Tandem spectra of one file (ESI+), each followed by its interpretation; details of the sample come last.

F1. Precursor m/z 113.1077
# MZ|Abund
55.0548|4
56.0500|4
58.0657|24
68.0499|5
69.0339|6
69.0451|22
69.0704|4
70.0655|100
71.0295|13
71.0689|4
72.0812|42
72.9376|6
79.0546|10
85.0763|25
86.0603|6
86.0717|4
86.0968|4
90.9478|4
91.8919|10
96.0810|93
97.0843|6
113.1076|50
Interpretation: Ion formula C6H13N2+; adduct and structure open. Estimated probability 1.00. Elutes at 261 s.
Assigned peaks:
  113.1076: C6H13N2+ (precursor)
  96.0810: C6H10N+ loss of NH3
  86.0968: C5H12N+ loss of HCN
  85.0763: C4H9N2+ loss of C2H4
  72.0812: C4H10N+ loss of C2H3N
  70.0655: C4H8N+ loss of C2H5N
  69.0451: C3H5N2+ loss of C3H8
  68.0499: C4H6N+ loss of C2H7N
  58.0657: C3H8N+ loss of C3H5N
  56.0500: C3H6N+ loss of C3H7N
  55.0548: C4H7+ loss of C2H6N2

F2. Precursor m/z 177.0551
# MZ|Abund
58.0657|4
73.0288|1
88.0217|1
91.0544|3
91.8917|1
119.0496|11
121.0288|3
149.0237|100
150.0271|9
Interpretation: Ion formula C10H9O3+; adduct and structure open. May be an in-source fragment. Estimated probability 0.96. Elutes at 267 s.
Assigned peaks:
  149.0237: C8H5O3+ loss of C2H4
  119.0496: C8H7O+ loss of C2H2O2

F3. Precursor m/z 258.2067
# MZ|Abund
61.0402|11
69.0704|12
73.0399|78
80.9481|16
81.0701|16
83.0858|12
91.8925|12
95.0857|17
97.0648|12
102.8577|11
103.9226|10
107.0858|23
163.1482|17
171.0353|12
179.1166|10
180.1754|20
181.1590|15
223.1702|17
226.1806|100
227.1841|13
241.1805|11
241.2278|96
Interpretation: Ion formula C14H28NO3+; adduct and structure open. Estimated probability 0.99. Elutes at 268 s.
Assigned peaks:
  241.1805: C14H25O3+ loss of NH3
  226.1806: C13H24NO2+ loss of CH4O
  223.1702: C14H23O2+ loss of H2O + NH3
  181.1590: C12H21O+ loss of C2H7NO2
  180.1754: C12H22N+ loss of C2H6O3
  163.1482: C12H19+ loss of C2H9NO3
  107.0858: C8H11+
  97.0648: C6H9O+
  95.0857: C7H11+
  83.0858: C6H11+
  81.0701: C6H9+
  69.0704: C5H9+

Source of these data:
Organism or sample type: Homo sapiens
Mass spectrometer: Q Exactive
Material: serum
Study: U19 T1000 Serum Untargeted Metabolomics
MassIVE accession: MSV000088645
